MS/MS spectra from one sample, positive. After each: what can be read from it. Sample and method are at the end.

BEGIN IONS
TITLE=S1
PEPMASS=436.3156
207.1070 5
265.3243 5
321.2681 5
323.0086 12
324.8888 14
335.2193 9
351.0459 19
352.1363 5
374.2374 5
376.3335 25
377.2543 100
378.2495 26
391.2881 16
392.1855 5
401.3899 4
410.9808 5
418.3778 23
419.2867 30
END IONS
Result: No annotation. RT = 465 s

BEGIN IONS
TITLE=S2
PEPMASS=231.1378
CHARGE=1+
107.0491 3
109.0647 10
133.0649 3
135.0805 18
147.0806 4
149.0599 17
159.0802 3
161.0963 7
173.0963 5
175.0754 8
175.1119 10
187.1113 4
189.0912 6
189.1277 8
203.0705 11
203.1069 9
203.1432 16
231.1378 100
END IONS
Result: Main product ions: 203.1432 C14H19O+, 175.1119 C12H15O+, 149.0599 C9H9O2+, 135.0805 C9H11O+. Ion formula C15H19O2+; adduct and structure open. (p = 0.99). RT = 411 s

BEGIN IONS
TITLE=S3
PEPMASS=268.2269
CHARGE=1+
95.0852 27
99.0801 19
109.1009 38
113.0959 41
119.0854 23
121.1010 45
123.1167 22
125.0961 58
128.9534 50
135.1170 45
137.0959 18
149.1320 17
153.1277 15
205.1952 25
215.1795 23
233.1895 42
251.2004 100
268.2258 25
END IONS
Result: Main product ions: 251.2004 C16H27O2+, 125.0961 C8H13O+. Ion formula C16H30NO2+; adduct and structure open. (p = 0.99). RT = 571 s

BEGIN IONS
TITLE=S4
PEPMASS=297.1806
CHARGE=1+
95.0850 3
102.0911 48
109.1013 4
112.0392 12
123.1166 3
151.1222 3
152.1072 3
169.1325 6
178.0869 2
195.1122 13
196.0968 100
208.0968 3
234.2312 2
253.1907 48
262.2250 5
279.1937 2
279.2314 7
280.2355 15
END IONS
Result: Ion formula C15H25N2O4+; adduct and structure open. (p = 0.98). RT = 391 s

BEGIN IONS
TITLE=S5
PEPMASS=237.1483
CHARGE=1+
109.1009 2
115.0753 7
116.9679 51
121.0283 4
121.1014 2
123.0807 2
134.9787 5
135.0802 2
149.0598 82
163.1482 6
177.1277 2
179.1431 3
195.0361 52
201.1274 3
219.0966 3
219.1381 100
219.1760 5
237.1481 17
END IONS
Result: Fragment formulas: 219.1381 C14H19O2+, 149.0598 C9H9O2+, 115.0753 C6H11O2+. Likely formula C14H20O3 ([M+H]+, ion C14H21O3+). (p = 1.00). RT = 377 s

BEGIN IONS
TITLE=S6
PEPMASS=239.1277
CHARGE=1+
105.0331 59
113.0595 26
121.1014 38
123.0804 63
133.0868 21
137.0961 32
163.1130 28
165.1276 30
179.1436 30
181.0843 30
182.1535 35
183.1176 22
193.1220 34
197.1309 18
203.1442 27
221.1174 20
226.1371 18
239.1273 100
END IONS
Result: Peaks explained: 193.1220 C12H17O2+, 165.1276 C11H17O+, 137.0961 C9H13O+, 123.0804 C8H11O+, 121.1014 C9H13+, 105.0331 C7H5O+. Ion formula C13H19O4+; adduct and structure open. (p = 0.95). RT = 367 s

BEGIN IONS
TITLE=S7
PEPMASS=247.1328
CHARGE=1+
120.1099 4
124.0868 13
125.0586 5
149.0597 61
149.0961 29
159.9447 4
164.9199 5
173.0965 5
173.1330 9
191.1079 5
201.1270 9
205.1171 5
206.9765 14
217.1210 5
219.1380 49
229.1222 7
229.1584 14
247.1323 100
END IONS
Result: Main product ions: 219.1380 C14H19O2+, 149.0961 C10H13O+, 149.0597 C9H9O2+. Ion formula C15H19O3+; adduct and structure open. (p = 0.99). RT = 298 s

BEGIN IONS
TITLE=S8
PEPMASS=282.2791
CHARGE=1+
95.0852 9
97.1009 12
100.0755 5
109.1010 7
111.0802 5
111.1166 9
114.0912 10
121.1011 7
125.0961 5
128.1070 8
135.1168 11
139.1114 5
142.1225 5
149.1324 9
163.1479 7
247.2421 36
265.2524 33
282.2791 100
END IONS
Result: Main product ions: 265.2524 C18H33O+, 247.2421 C18H31+, 97.1009 C7H13+. C18H35NO, seen as [M+H]+: FA 18:1 amide. The chain is known only by its carbons and double bonds. Belongs to fatty acid amide. RT = 402 s

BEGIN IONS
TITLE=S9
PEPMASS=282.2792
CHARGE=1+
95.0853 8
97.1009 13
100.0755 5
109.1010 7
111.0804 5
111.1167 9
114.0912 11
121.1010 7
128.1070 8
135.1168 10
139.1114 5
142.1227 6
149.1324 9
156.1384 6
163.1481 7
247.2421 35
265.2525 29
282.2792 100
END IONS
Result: Losses: H3N (ammonia) to 265.2525. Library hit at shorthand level: FA 18:1 amide | C18H35NO | [M+H]+. RT = 274 s

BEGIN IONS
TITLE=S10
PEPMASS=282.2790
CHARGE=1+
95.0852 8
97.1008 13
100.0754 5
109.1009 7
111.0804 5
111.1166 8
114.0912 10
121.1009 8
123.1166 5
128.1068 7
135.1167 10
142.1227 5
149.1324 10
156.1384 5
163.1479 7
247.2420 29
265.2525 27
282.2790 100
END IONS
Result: Fragments: 265.2525 C18H33O+, 247.2420 C18H31+, 135.1167 C10H15+, 97.1008 C7H13+. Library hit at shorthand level: FA 18:1 amide | C18H35NO | [M+H]+. RT = 532 s

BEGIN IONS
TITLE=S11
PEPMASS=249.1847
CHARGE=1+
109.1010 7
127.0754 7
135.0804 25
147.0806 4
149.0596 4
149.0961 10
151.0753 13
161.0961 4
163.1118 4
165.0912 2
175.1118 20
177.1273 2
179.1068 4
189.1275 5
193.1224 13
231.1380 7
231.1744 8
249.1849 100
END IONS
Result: Main product ions: 193.1224 C12H17O2+, 175.1118 C12H15O+, 151.0753 C9H11O2+, 135.0804 C9H11O+. Ion formula C16H25O2+; adduct and structure open. (p = 1.00). RT = 512 s

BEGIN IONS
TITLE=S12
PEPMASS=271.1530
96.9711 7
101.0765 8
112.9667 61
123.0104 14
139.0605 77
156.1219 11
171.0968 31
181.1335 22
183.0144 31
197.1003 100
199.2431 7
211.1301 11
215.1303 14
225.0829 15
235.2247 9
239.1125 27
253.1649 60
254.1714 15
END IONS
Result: Unknown. RT = 268 s

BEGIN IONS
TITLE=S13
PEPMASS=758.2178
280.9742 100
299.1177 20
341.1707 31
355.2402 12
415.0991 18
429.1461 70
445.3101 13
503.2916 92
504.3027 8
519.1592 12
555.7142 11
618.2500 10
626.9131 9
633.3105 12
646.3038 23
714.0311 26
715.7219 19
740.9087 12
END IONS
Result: No annotation. RT = 111 s

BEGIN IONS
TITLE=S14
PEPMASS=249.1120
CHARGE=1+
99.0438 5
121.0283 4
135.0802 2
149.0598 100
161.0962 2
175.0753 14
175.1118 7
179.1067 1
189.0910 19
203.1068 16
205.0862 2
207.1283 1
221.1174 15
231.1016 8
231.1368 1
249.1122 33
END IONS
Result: Peaks explained: 231.1016 C14H15O3+, 221.1174 C13H17O3+, 203.1068 C13H15O2+, 189.0910 C12H13O2+, 175.0753 C11H11O2+, 149.0598 C9H9O2+. Ion formula C14H17O4+; adduct and structure open. (p = 1.00). RT = 339 s

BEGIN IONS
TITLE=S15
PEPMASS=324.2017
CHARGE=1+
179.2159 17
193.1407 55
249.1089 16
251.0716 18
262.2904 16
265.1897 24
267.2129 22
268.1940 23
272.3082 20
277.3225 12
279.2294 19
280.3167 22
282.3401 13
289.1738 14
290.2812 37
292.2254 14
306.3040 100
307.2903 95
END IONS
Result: No annotation. RT = 253 s

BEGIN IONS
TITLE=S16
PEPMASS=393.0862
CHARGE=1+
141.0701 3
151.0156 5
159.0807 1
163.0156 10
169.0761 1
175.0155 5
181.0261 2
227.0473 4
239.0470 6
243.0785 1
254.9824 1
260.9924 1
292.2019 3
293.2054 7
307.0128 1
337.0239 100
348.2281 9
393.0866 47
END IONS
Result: Not annotated. RT = 386 s

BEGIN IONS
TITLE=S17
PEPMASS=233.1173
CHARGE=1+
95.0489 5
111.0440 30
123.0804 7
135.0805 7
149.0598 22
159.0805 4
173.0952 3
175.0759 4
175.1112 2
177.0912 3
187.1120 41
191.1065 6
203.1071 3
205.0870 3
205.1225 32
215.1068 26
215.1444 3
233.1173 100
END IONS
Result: Main product ions: 215.1068 C14H15O2+, 205.1225 C13H17O2+, 187.1120 C13H15O+, 111.0440 C6H7O2+. Ion formula C14H17O3+; adduct and structure open. (p = 0.99). RT = 323 s

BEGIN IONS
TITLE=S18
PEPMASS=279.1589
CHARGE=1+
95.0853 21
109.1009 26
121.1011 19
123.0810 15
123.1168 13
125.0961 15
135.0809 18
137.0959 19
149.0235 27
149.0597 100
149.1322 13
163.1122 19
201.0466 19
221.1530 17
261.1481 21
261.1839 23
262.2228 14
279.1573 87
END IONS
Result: Main product ions: 261.1481 C16H21O3+, 149.0597 C9H9O2+, 149.0235 C8H5O3+, 109.1009 C8H13+. Ion formula C16H23O4+; adduct and structure open. (p = 1.00). RT = 368 s

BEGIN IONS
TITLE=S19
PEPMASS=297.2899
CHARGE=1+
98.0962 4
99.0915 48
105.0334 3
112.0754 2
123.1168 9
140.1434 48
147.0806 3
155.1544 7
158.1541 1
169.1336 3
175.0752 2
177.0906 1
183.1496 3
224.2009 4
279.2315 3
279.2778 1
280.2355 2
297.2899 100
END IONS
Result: Peaks explained: 140.1434 C9H18N+, 99.0915 C5H11N2+. Likely formula C18H36N2O ([M+H]+, ion C18H37N2O+). (p = 0.86). RT = 586 s.
Ranked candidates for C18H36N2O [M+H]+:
  0.16 N-(2,2,6,6-tetramethylpiperidin-4-yl)nonanamide, CCCCCCCCC(=O)NC1CC(C)(C)NC(C)(C)C1
  0.14 CC1(C)CC(OC2CC(C)(C)NC(C)(C)C2)CC(C)(C)N1
  0.10 CC1(C)CCCC(C)(C)N1N1C(C)(C)CC(O)CC1(C)C
  0.60 something else

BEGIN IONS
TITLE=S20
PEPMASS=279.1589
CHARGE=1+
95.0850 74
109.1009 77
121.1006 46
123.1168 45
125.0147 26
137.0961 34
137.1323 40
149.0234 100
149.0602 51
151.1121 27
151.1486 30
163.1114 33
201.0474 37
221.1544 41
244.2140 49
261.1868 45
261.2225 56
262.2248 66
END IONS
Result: Fragments: 149.0602 C9H9O2+, 149.0234 C8H5O3+, 109.1009 C8H13+, 95.0850 C7H11+. Ion formula C16H23O4+; adduct and structure open. (p = 1.00). RT = 537 s

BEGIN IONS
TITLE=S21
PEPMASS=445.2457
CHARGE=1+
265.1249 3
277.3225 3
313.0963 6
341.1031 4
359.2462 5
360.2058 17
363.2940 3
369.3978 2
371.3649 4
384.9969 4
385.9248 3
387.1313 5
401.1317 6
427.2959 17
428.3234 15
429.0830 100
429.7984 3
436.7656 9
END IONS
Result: Unassigned. RT = 594 s

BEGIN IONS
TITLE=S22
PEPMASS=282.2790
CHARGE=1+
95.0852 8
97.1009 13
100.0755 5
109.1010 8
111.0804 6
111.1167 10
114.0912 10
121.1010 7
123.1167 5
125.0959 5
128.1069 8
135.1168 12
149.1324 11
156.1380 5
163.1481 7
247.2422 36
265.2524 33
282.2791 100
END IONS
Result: Losses: H3N (ammonia) to 265.2524. [M+H]+ of FA 18:1 amide, C18H35NO; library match, given at the level the spectrum supports. Class: fatty acid amide. RT = 338 s

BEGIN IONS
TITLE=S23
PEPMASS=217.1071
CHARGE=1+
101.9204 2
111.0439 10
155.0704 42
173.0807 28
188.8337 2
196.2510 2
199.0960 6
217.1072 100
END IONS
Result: Fragments: 199.0960 C10H15O4+, 173.0807 C8H13O4+, 155.0704 C8H11O3+, 111.0439 C6H7O2+. C10H17O5+ fits the precursor and fragments; [M+H]+ of C10H16O5. Structure not assigned. RT = 74 s

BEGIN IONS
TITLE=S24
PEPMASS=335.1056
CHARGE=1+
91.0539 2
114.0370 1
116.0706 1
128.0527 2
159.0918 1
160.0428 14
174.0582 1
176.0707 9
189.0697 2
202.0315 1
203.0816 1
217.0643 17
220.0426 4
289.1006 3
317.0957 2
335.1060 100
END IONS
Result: Assigned ions: 217.0643 C8H13N2O3S+, 176.0707 C10H10NO2+, 160.0428 C6H10NO2S+. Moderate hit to Penicillin G, CC1(C)SC2C(N=C(O)Cc3ccccc3)C(=O)N2C1C(=O)O; C16H18N2O4S as [M+H]+. The formula is firmer than the structure. (Carboxylic acids and derivatives). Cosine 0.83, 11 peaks. RT = 164 s

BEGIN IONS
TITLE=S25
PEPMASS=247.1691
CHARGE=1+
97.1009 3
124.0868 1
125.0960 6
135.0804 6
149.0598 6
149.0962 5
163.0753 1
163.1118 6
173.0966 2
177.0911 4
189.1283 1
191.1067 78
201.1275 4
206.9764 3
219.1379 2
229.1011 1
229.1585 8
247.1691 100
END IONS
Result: Main product ions: 229.1585 C16H21O+, 191.1067 C12H15O2+, 163.1118 C11H15O+, 149.0598 C9H9O2+, 135.0804 C9H11O+, 125.0960 C8H13O+. Ion formula C16H23O2+; adduct and structure open. (p = 1.00). RT = 550 s

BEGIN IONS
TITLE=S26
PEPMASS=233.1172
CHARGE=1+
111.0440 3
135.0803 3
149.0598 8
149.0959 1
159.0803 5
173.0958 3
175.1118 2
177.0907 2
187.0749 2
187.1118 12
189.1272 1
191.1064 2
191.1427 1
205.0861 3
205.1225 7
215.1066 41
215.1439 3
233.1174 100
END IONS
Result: Assigned ions: 215.1066 C14H15O2+, 205.1225 C13H17O2+, 205.0861 C12H13O3+, 187.1118 C13H15O+, 159.0803 C11H11O+, 149.0598 C9H9O2+. Ion formula C14H17O3+; adduct and structure open. (p = 0.99). RT = 405 s

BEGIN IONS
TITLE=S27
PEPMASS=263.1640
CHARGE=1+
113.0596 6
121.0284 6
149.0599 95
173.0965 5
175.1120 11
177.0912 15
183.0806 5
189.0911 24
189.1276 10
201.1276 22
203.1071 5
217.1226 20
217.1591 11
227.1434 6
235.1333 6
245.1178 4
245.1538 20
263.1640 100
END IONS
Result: Main product ions: 245.1538 C16H21O2+, 217.1226 C14H17O2+, 201.1276 C14H17O+, 189.0911 C12H13O2+, 177.0912 C11H13O2+, 149.0599 C9H9O2+. Ion formula C16H23O3+; adduct and structure open. (p = 1.00). RT = 408 s

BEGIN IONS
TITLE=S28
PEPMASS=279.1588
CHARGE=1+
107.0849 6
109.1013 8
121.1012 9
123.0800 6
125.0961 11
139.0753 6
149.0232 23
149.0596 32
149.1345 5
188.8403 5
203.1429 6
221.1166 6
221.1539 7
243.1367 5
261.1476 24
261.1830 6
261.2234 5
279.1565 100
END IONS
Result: Peaks explained: 261.1476 C16H21O3+, 149.0596 C9H9O2+, 149.0232 C8H5O3+, 125.0961 C8H13O+. Likely formula C16H22O4 ([M+H]+, ion C16H23O4+). (p = 0.89). RT = 302 s.
Ranked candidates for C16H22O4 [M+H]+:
  0.26 Dibutyl phthalate, CCCCOC(=O)c1ccccc1C(=O)OCCCC
  0.74 something else

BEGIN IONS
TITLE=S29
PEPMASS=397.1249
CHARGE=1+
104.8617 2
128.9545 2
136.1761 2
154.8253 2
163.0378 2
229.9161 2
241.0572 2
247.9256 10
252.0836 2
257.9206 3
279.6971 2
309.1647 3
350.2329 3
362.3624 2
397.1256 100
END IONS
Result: No confident match or formula. RT = 343 s

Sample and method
Species: Homo sapiens
MS platform: LTQ Orbitrap Velos
Method: lipidomics, positive mode
Time: 12 hours
Material: Calu-3 2B4 cells
Treatment: MERS-CoV delta4b mutant infection
Title: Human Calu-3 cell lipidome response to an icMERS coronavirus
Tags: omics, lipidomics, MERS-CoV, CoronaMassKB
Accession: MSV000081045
